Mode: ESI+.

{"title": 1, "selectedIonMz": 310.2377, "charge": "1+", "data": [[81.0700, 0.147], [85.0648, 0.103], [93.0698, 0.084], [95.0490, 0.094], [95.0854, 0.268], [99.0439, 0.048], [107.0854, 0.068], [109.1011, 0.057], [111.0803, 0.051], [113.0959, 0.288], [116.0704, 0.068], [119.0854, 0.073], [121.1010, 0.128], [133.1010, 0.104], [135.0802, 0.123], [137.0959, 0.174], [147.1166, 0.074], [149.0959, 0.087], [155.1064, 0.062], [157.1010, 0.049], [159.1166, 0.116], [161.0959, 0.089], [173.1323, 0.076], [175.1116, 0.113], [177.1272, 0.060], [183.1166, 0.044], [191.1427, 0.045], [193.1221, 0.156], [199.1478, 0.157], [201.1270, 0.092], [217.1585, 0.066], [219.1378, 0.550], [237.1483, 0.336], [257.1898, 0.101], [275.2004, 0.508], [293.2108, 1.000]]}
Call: The ion is C18H32NO3+. Elutes at 8.6 min.
Annotated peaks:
- 81.0700 C6H9+
- 85.0648 C5H9O+
- 93.0698 C7H9+
- 95.0490 C6H7O+
- 95.0854 C7H11+
- 99.0439 C5H7O2+
- 107.0854 C8H11+
- 109.1011 C8H13+
- 111.0803 C7H11O+ (loss of C11H21NO2)
- 113.0959 C7H13O+ (loss of C11H19NO2)
- 119.0854 C9H11+ (loss of C9H21NO3)
- 135.0802 C9H11O+ (loss of C9H21NO2)
- 137.0959 C9H13O+ (loss of C9H19NO2)
- 147.1166 C11H15+ (loss of C7H17NO3)
- 149.0959 C10H13O+ (loss of C8H19NO2)
- 155.1064 C9H15O2+ (loss of C9H17NO)
- 157.1010 C12H13+ (loss of C6H19NO3)
- 159.1166 C12H15+ (loss of C6H17NO3)
- 161.0959 C11H13O+ (loss of C7H19NO2)
- 177.1272 C12H17O+ (loss of C6H15NO2)
- 191.1427 C13H19O+ (loss of C5H13NO2)
- 193.1221 C12H17O2+ (loss of C6H15NO)
- 199.1478 C15H19+ (loss of C3H13NO3)
- 217.1585 C15H21O+ (loss of C3H11NO2)
- 237.1483 C14H21O3+ (loss of C4H11N)
- 257.1898 C18H25O+ (loss of 2 H2O + NH3)
- 275.2004 C18H27O2+ (loss of H2O + NH3)
- 293.2108 C18H29O3+ (loss of NH3)

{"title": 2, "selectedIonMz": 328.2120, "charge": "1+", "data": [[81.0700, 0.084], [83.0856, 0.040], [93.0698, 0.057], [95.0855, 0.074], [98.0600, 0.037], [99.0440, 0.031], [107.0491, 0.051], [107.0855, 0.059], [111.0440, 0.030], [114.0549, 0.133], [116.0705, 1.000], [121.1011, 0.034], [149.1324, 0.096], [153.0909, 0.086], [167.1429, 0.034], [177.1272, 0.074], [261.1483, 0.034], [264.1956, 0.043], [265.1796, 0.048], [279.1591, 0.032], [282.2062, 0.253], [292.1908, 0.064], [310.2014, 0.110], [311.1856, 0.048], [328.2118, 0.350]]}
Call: The ion is C17H30NO5+. Class: Carboxylic acids and derivatives. Elutes at 8.7 min.
Annotated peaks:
- 81.0700 C6H9+
- 93.0698 C7H9+
- 95.0855 C7H11+
- 107.0491 C7H7O+
- 107.0855 C8H11+
- 114.0549 C5H8NO2+
- 116.0705 C5H10NO2+
- 149.1324 C11H17+ (loss of C6H13NO5)
- 153.0909 C9H13O2+ (loss of C8H17NO3)
- 177.1272 C12H17O+ (loss of C5H13NO4)
- 264.1956 C16H26NO2+ (loss of CH2O2 + H2O)
- 265.1796 C16H25O3+ (loss of CH5NO2)
- 282.2062 C16H28NO3+ (loss of CH2O2)
- 292.1908 C17H26NO3+ (loss of 2 H2O)
- 310.2014 C17H28NO4+ (loss of H2O)
- 311.1856 C17H27O5+ (loss of NH3)
- 328.2118 C17H30NO5+ precursor

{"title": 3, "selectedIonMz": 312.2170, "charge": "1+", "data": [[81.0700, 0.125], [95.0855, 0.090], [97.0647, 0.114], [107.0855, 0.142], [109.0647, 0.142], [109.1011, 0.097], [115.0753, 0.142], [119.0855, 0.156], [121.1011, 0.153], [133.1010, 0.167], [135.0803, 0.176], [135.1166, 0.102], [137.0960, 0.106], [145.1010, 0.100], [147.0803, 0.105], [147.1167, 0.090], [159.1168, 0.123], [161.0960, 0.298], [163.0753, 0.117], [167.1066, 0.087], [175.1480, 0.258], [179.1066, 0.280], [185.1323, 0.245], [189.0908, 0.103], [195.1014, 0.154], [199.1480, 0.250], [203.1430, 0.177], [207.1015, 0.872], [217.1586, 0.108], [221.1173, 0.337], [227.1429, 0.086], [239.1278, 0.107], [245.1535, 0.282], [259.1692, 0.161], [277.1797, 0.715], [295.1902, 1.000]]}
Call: C17H30NO4+; most likely C17H26O4 as [M+NH4]+. No structure assigned. Elutes at 8.7 min.
Annotated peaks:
- 81.0700 C6H9+
- 95.0855 C7H11+
- 97.0647 C6H9O+
- 107.0855 C8H11+
- 109.0647 C7H9O+
- 109.1011 C8H13+
- 115.0753 C6H11O2+ (loss of C11H19NO2)
- 119.0855 C9H11+ (loss of C8H19NO4)
- 135.0803 C9H11O+ (loss of C8H19NO3)
- 135.1166 C10H15+ (loss of C7H15NO4)
- 137.0960 C9H13O+ (loss of C8H17NO3)
- 147.0803 C10H11O+ (loss of C7H19NO3)
- 147.1167 C11H15+ (loss of C6H15NO4)
- 159.1168 C12H15+ (loss of C5H15NO4)
- 161.0960 C11H13O+ (loss of C6H17NO3)
- 163.0753 C10H11O2+ (loss of C7H19NO2)
- 167.1066 C10H15O2+ (loss of C7H15NO2)
- 175.1480 C13H19+ (loss of C4H11NO4)
- 179.1066 C11H15O2+ (loss of C6H15NO2)
- 185.1323 C14H17+ (loss of C3H13NO4)
- 195.1014 C11H15O3+ (loss of C6H15NO)
- 199.1480 C15H19+ (loss of C2H11NO4)
- 203.1430 C14H19O+ (loss of C3H11NO3)
- 217.1586 C15H21O+ (loss of C2H9NO3)
- 227.1429 C16H19O+ (loss of CH11NO3)
- 239.1278 C13H19O4+ (loss of C4H11N)
- 245.1535 C16H21O2+ (loss of CH9NO2)
- 259.1692 C17H23O2+ (loss of 2 H2O + NH3)
- 277.1797 C17H25O3+ (loss of H2O + NH3)
- 295.1902 C17H27O4+ (loss of NH3)

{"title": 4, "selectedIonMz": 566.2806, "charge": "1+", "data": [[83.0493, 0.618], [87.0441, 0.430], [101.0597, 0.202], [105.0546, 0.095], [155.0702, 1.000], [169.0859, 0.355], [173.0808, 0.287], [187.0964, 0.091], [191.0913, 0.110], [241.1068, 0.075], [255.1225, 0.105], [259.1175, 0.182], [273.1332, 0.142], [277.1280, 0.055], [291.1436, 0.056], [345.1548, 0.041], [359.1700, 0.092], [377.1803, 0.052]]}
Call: C25H44NO13+; most likely C25H40O13 as [M+NH4]+. No structure assigned. Class: Carboxylic acids and derivatives. Elutes at 8.6 min.
Annotated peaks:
- 83.0493 C5H7O+
- 87.0441 C4H7O2+
- 101.0597 C5H9O2+
- 105.0546 C4H9O3+
- 155.0702 C8H11O3+
- 169.0859 C9H13O3+
- 173.0808 C8H13O4+
- 187.0964 C9H15O4+
- 191.0913 C8H15O5+
- 241.1068 C12H17O5+
- 255.1225 C13H19O5+
- 259.1175 C12H19O6+
- 273.1332 C13H21O6+
- 277.1280 C12H21O7+
- 291.1436 C13H23O7+
- 345.1548 C16H25O8+
- 359.1700 C17H27O8+
- 377.1803 C17H29O9+ (loss of C8H15NO4)

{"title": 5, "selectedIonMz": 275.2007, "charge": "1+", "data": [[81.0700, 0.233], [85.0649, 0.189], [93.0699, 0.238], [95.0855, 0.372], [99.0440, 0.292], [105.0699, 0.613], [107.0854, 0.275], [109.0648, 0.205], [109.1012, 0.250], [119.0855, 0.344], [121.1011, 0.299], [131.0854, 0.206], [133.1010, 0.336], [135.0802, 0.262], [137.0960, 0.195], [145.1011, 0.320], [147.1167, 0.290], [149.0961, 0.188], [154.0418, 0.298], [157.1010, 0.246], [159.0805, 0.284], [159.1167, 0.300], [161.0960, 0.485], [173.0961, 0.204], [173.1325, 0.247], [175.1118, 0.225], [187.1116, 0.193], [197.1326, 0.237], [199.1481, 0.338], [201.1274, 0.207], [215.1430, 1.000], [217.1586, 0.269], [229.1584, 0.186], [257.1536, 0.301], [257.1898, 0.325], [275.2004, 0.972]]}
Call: The ion is C18H27O2+. Possibly an in-source product of scan 1. Elutes at 8.7 min.
Annotated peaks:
- 81.0700 C6H9+ (loss of C12H18O2)
- 85.0649 C5H9O+ (loss of C13H18O)
- 93.0699 C7H9+ (loss of C11H18O2)
- 95.0855 C7H11+ (loss of C11H16O2)
- 99.0440 C5H7O2+ (loss of C13H20)
- 105.0699 C8H9+ (loss of C10H18O2)
- 107.0854 C8H11+ (loss of C10H16O2)
- 109.0648 C7H9O+ (loss of C11H18O)
- 109.1012 C8H13+ (loss of C10H14O2)
- 119.0855 C9H11+ (loss of C9H16O2)
- 131.0854 C10H11+ (loss of C8H16O2)
- 135.0802 C9H11O+ (loss of C9H16O)
- 137.0960 C9H13O+ (loss of C9H14O)
- 147.1167 C11H15+ (loss of C7H12O2)
- 149.0961 C10H13O+ (loss of C8H14O)
- 157.1010 C12H13+ (loss of C6H14O2)
- 159.0805 C11H11O+ (loss of C7H16O)
- 159.1167 C12H15+ (loss of C6H12O2)
- 161.0960 C11H13O+ (loss of C7H14O)
- 173.0961 C12H13O+ (loss of C6H14O)
- 173.1325 C13H17+ (loss of C5H10O2)
- 175.1118 C12H15O+ (loss of C6H12O)
- 187.1116 C13H15O+ (loss of C5H12O)
- 197.1326 C15H17+ (loss of C3H10O2)
- 199.1481 C15H19+ (loss of C3H8O2)
- 201.1274 C14H17O+ (loss of C4H10O)
- 215.1430 C15H19O+ (loss of C3H8O)
- 217.1586 C15H21O+ (loss of C3H6O)
- 229.1584 C16H21O+ (loss of C2H6O)
- 257.1898 C18H25O+ (loss of H2O)
- 275.2004 C18H27O2+ precursor

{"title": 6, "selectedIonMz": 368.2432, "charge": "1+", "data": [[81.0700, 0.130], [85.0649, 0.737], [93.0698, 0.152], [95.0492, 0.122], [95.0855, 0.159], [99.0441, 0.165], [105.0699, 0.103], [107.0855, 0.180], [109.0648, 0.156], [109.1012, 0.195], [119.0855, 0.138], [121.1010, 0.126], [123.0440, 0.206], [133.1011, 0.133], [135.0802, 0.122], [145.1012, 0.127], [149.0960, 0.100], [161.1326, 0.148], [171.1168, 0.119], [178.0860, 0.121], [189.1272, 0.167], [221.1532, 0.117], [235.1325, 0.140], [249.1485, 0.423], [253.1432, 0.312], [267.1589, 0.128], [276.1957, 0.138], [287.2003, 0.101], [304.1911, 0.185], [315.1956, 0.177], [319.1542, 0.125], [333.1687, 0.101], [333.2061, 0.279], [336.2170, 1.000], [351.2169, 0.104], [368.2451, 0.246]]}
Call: The ion is C20H34NO5+. Elutes at 8.6 min.
Annotated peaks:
- 81.0700 C6H9+
- 85.0649 C5H9O+
- 93.0698 C7H9+
- 95.0492 C6H7O+
- 95.0855 C7H11+
- 99.0441 C5H7O2+
- 105.0699 C8H9+
- 107.0855 C8H11+
- 109.0648 C7H9O+
- 109.1012 C8H13+
- 119.0855 C9H11+
- 123.0440 C7H7O2+
- 135.0802 C9H11O+
- 149.0960 C10H13O+
- 161.1326 C12H17+
- 171.1168 C13H15+ (loss of C7H19NO5)
- 178.0860 C10H12NO2+ (loss of C10H22O3)
- 189.1272 C13H17O+ (loss of C7H17NO4)
- 221.1532 C14H21O2+ (loss of C6H13NO3)
- 235.1325 C14H19O3+ (loss of C6H15NO2)
- 249.1485 C15H21O3+ (loss of C5H13NO2)
- 253.1432 C14H21O4+ (loss of C6H13NO)
- 267.1589 C15H23O4+ (loss of C5H11NO)
- 276.1957 C17H26NO2+ (loss of C3H8O3)
- 287.2003 C19H27O2+ (loss of CH7NO3)
- 304.1911 C18H26NO3+ (loss of C2H8O2)
- 315.1956 C20H27O3+ (loss of 2 H2O + NH3)
- 333.2061 C20H29O4+ (loss of H2O + NH3)
- 336.2170 C19H30NO4+ (loss of CH4O)
- 351.2169 C20H31O5+ (loss of NH3)
- 368.2451 C20H34NO5+ precursor

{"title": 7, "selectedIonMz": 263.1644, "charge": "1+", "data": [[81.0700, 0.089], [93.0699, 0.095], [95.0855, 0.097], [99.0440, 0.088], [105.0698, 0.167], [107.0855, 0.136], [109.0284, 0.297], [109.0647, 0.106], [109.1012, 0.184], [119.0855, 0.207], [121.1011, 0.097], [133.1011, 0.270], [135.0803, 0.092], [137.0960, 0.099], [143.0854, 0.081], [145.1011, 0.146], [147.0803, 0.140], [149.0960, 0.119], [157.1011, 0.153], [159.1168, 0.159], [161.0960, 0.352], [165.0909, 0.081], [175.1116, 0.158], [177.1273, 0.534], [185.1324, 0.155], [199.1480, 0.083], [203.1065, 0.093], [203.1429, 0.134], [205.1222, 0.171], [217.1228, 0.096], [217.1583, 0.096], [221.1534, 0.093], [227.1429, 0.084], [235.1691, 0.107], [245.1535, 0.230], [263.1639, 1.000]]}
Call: The ion is C16H23O3+. Elutes at 8.6 min.
Annotated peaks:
- 81.0700 C6H9+ (loss of C10H14O3)
- 93.0699 C7H9+ (loss of C9H14O3)
- 95.0855 C7H11+ (loss of C9H12O3)
- 99.0440 C5H7O2+ (loss of C11H16O)
- 105.0698 C8H9+ (loss of C8H14O3)
- 107.0855 C8H11+ (loss of C8H12O3)
- 109.0284 C6H5O2+ (loss of C10H18O)
- 109.0647 C7H9O+ (loss of C9H14O2)
- 109.1012 C8H13+ (loss of C8H10O3)
- 119.0855 C9H11+ (loss of C7H12O3)
- 135.0803 C9H11O+ (loss of C7H12O2)
- 137.0960 C9H13O+ (loss of C7H10O2)
- 143.0854 C11H11+ (loss of C5H12O3)
- 147.0803 C10H11O+ (loss of C6H12O2)
- 149.0960 C10H13O+ (loss of C6H10O2)
- 157.1011 C12H13+ (loss of C4H10O3)
- 159.1168 C12H15+ (loss of C4H8O3)
- 161.0960 C11H13O+ (loss of C5H10O2)
- 165.0909 C10H13O2+ (loss of C6H10O)
- 175.1116 C12H15O+ (loss of C4H8O2)
- 177.1273 C12H17O+ (loss of C4H6O2)
- 185.1324 C14H17+ (loss of C2H6O3)
- 199.1480 C15H19+ (loss of CH2O2 + H2O)
- 203.1065 C13H15O2+ (loss of C3H8O)
- 203.1429 C14H19O+ (loss of C2H4O2)
- 205.1222 C13H17O2+ (loss of C3H6O)
- 217.1228 C14H17O2+ (loss of C2H6O)
- 217.1583 C15H21O+ (loss of CH2O2)
- 221.1534 C14H21O2+ (loss of C2H2O)
- 227.1429 C16H19O+ (loss of 2 H2O)
- 235.1691 C15H23O2+ (loss of CO)
- 245.1535 C16H21O2+ (loss of H2O)
- 263.1639 C16H23O3+ precursor

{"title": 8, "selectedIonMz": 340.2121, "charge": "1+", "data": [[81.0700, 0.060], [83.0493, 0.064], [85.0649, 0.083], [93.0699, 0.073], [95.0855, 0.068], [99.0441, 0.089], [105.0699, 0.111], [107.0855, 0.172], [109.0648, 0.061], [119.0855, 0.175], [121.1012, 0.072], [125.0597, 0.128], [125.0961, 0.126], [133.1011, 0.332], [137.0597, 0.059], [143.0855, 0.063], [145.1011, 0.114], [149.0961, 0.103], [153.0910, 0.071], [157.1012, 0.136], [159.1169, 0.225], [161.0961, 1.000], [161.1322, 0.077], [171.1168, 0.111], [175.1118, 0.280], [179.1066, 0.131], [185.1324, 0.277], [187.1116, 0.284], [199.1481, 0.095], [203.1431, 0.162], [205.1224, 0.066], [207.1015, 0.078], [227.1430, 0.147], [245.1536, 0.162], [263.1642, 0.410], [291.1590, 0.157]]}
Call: C18H30NO5+; most likely C18H26O5 as [M+NH4]+. No structure assigned. Elutes at 8.6 min.
Annotated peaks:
- 81.0700 C6H9+
- 83.0493 C5H7O+
- 85.0649 C5H9O+
- 93.0699 C7H9+
- 95.0855 C7H11+
- 99.0441 C5H7O2+
- 105.0699 C8H9+
- 107.0855 C8H11+
- 109.0648 C7H9O+
- 119.0855 C9H11+
- 125.0597 C7H9O2+
- 125.0961 C8H13O+
- 137.0597 C8H9O2+
- 143.0855 C11H11+ (loss of C7H19NO5)
- 149.0961 C10H13O+ (loss of C8H17NO4)
- 153.0910 C9H13O2+ (loss of C9H17NO3)
- 157.1012 C12H13+ (loss of C6H17NO5)
- 159.1169 C12H15+ (loss of C6H15NO5)
- 161.0961 C11H13O+ (loss of C7H17NO4)
- 161.1322 C12H17+ (loss of C6H13NO5)
- 171.1168 C13H15+ (loss of C5H15NO5)
- 175.1118 C12H15O+ (loss of C6H15NO4)
- 179.1066 C11H15O2+ (loss of C7H15NO3)
- 185.1324 C14H17+ (loss of C4H13NO5)
- 187.1116 C13H15O+ (loss of C5H15NO4)
- 199.1481 C15H19+ (loss of C3H11NO5)
- 203.1431 C14H19O+ (loss of C4H11NO4)
- 205.1224 C13H17O2+ (loss of C5H13NO3)
- 207.1015 C12H15O3+ (loss of C6H15NO2)
- 227.1430 C16H19O+ (loss of C2H11NO4)
- 245.1536 C16H21O2+ (loss of C2H9NO3)
- 263.1642 C16H23O3+ (loss of C2H7NO2)
- 291.1590 C17H23O4+ (loss of CH7NO)

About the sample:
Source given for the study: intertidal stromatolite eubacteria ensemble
Instrument: Q Exactive
Material: pool water (dissolved organic matter)
Site: S7
Method: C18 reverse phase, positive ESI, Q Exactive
Setting: stromatolite barrage pool
Study: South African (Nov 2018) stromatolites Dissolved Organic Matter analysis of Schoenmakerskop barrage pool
